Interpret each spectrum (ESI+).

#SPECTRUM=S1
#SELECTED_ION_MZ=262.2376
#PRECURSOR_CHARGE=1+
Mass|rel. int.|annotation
56.0499|3|C3H6N+
57.0702|2|C4H9+
58.0655|8|C3H8N+
74.0602|4|C3H8NO+ loss of C11H24O2
77.8913|2|
84.9595|3|
87.1121|1|
88.0758|7|C4H10NO+ loss of C10H22O2
90.9765|10|
122.0811|7|C4H12NO3+ loss of C10H20
214.2161|40|C13H28NO+ loss of CH4O2
215.2202|3|
237.8803|2|
262.2373|100|C14H32NO3+ (precursor)
END
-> Ion formula C14H32NO3+; adduct and structure open. Likely class: Organonitrogen compounds. RT = 2.2 min.
Chance of each structure for C14H32NO3 [M]+: CCCCCCCCCC[N+](O)(CCO)CCO (in silico), p=15% | none of these, p=85%

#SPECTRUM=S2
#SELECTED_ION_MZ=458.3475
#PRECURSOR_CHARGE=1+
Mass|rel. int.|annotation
57.0702|26|C4H9+
71.0857|55|C5H11+
85.1012|39|C6H13+
87.0443|5|C4H7O2+
89.0596|100|
93.9445|5|
94.0661|5|
105.8764|5|
121.0647|92|C8H9O+
133.0857|62|
135.0810|6|C9H11O+
165.0910|40|C10H13O2+
177.1121|7|
209.1168|22|C12H17O3+
235.0533|9|
243.9762|5|
247.2059|11|C17H27O+
253.9181|5|
285.0450|5|
291.1113|7|
291.2309|11|
315.1793|82|C16H27O6+ loss of C9H21N
347.1779|29|
441.3212|19|C25H45O6+ loss of NH3
END
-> Ion formula C25H48NO6+; adduct and structure open. Likely class: Benzene and substituted derivatives. RT = 2.7 min

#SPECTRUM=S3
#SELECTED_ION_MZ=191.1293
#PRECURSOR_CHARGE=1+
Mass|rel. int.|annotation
92.0502|3|C6H6N+ loss of C4H9N3
108.9042|18|
109.0763|7|C6H9N2+ loss of C4H6N2
112.0011|4|
117.1179|4|
123.0912|4|C7H11N2+ loss of C3H4N2
124.0869|6|C6H10N3+ loss of C4H5N
133.0763|8|C8H9N2+ loss of C2H6N2
148.0869|14|C8H10N3+ loss of C2H5N
149.0710|7|
149.0824|24|C7H9N4+ loss of C3H6
149.1071|8|C9H13N2+ loss of CH2N2
149.9307|6|
150.0660|17|
150.1028|31|C8H12N3+ loss of C2H3N
151.0864|5|
151.0977|6|C7H11N4+ loss of C3H4
151.1103|5|C8H13N3+•
173.0825|5|
174.1021|5|C10H12N3+ loss of NH3
191.1304|100|C10H15N4+ (precursor)
END
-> Ion formula C10H15N4+; adduct and structure open. This ion alone may not settle the call. RT = 3.8 min

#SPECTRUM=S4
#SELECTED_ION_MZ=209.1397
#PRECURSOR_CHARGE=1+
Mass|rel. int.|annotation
59.0608|34|C2H7N2+ loss of C8H10N2O
108.0806|11|C7H10N+ loss of C3H7N3O
109.0761|50|C6H9N2+ loss of C4H8N2O
117.9594|50|
123.0916|18|C7H11N2+ loss of C3H6N2O
124.0869|31|C6H10N3+ loss of C4H7NO
125.0707|11|C6H9N2O+ loss of C4H8N2
125.0822|33|C5H9N4+ loss of C5H8O
126.0773|33|
135.9702|15|
136.0867|11|C7H10N3+ loss of C3H7NO
149.0701|16|C8H9N2O+ loss of C2H8N2
149.0822|24|C7H9N4+ loss of C3H8O
149.1071|28|C9H13N2+ loss of CH4N2O
150.0661|40|C7H8N3O+ loss of C3H9N
150.0768|10|
150.1024|100|C8H12N3+ loss of C2H5NO
151.0866|42|C8H11N2O+ loss of C2H6N2
166.0972|18|C8H12N3O+ loss of C2H5N
166.1090|10|C9H14N2O+•
167.0797|23|
167.0929|48|C7H11N4O+ loss of C3H6
167.1172|11|C9H15N2O+ loss of CH2N2
168.0877|14|
168.1113|15|
191.0928|25|
192.1125|22|C10H14N3O+ loss of NH3
209.1406|60|C10H17N4O+ (precursor)
END
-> Ion formula C10H17N4O+; adduct and structure open. This ion alone may not settle the call. RT = 5.8 min

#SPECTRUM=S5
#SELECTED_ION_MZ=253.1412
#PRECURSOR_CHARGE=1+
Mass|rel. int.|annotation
64.0239|5|
101.9688|5|
195.0998|27|C9H16NaO3+ loss of C3H6O
231.0565|6|
244.8100|5|
253.1407|100|C12H22NaO4+ (precursor)
END
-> Ion formula C12H22NaO4+; adduct and structure open. RT = 10.1 min

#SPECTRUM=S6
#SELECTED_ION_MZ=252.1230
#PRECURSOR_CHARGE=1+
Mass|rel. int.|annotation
69.0701|3|
71.0871|3|
81.0701|5|C6H9+ loss of C7H9NO4
95.0855|5|C7H11+ loss of C6H7NO4
98.9844|3|
149.1329|4|C11H17+ loss of C2HNO4
196.0602|89|C9H10NO4+ loss of C4H8
210.0757|4|C10H12NO4+ loss of C3H6
224.0913|83|C11H14NO4+ loss of C2H4
252.1230|100|C13H18NO4+ (precursor)
END
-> Ion formula C13H18NO4+; adduct and structure open. Likely class: Pyridines and derivatives. RT = 10.5 min

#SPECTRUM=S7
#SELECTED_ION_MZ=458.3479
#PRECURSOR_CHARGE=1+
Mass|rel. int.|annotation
57.0703|28|C4H9+
62.9470|4|
71.0858|50|C5H11+
77.0287|3|
85.1011|28|C6H13+
89.0596|100|
93.0701|5|C7H9+
121.0646|62|C8H9O+
122.0680|4|
129.0309|4|
133.0858|60|
147.0804|6|C10H11O+
165.0906|47|C10H13O2+
177.1123|7|
209.1175|15|C12H17O3+
235.0513|5|
247.2050|7|C17H27O+
259.9165|4|
291.1135|15|
291.2315|19|
297.9250|4|
315.1795|74|C16H27O6+ loss of C9H21N
347.1765|24|
374.7768|4|
439.0818|4|
441.3196|16|C25H45O6+ loss of NH3
END
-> Ion formula C25H48NO6+; adduct and structure open. Likely class: Benzene and substituted derivatives. RT = 10.7 min

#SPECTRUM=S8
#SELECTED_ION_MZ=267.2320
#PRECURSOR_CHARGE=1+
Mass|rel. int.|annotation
55.0547|17|C4H7+
57.0703|22|C4H9+
67.0544|8|C5H7+
69.0702|17|C5H9+ loss of C12H22O2
71.0858|12|C5H11+ loss of C12H20O2
73.0287|28|C3H5O2+ loss of C14H26
81.0701|7|C6H9+ loss of C11H22O2
83.0856|22|C6H11+ loss of C11H20O2
85.0285|23|C4H5O2+ loss of C13H26
85.1014|7|C6H13+ loss of C11H18O2
89.0597|17|
91.0543|8|C7H7+ loss of C10H24O2
95.0856|21|C7H11+ loss of C10H20O2
97.0647|21|C6H9O+ loss of C11H22O
97.1012|16|C7H13+ loss of C10H18O2
98.9843|15|
99.0440|76|C5H7O2+ loss of C12H24
101.0961|18|C6H13O+ loss of C11H18O
107.0853|6|C8H11+ loss of C9H20O2
109.1013|16|C8H13+ loss of C9H18O2
111.1171|5|C8H15+ loss of C9H16O2
121.1009|5|C9H13+ loss of C8H18O2
123.1164|6|C9H15+ loss of C8H16O2
127.0753|45|C7H11O2+ loss of C10H20
155.1070|34|C9H15O2+ loss of C8H16
167.1431|34|C11H19O+ loss of C6H12O
249.2221|6|C17H29O+ loss of H2O
267.2309|100|C17H31O2+ (precursor)
END
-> Ion formula C17H31O2+; adduct and structure open. RT = 10.8 min

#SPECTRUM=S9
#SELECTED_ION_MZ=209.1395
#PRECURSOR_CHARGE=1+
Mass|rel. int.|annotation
59.0608|26|C2H7N2+ loss of C8H10N2O
109.0760|39|C6H9N2+ loss of C4H8N2O
110.0600|10|C6H8NO+ loss of C4H9N3
117.9595|33|
123.0916|11|C7H11N2+ loss of C3H6N2O
124.0868|37|C6H10N3+ loss of C4H7NO
125.0821|23|C5H9N4+ loss of C5H8O
126.0774|20|
135.9700|10|
138.1020|10|C7H12N3+ loss of C3H5NO
149.0704|12|C8H9N2O+ loss of C2H8N2
149.0822|26|C7H9N4+ loss of C3H8O
149.1071|24|C9H13N2+ loss of CH4N2O
150.0660|30|C7H8N3O+ loss of C3H9N
150.0771|10|
150.1022|100|C8H12N3+ loss of C2H5NO
151.0865|28|C8H11N2O+ loss of C2H6N2
151.1227|13|C9H15N2+ loss of CH2N2O
166.0971|15|C8H12N3O+ loss of C2H5N
166.1326|10|
167.0797|12|
167.0928|39|C7H11N4O+ loss of C3H6
168.0877|14|
168.1113|12|
191.0924|15|
191.1151|11|
192.1127|22|C10H14N3O+ loss of NH3
209.1400|75|C10H17N4O+ (precursor)
END
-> Ion formula C10H17N4O+; adduct and structure open. This ion alone may not settle the call. RT = 13.8 min

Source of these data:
Mass spectrometer: Q Exactive
Run type: blank
Method: C18 RP-UHPLC positive, Q Exactive
Project: cheese cultures - Jan 2018
Keywords: cheese, bacteria, fungi, untargeted
MassIVE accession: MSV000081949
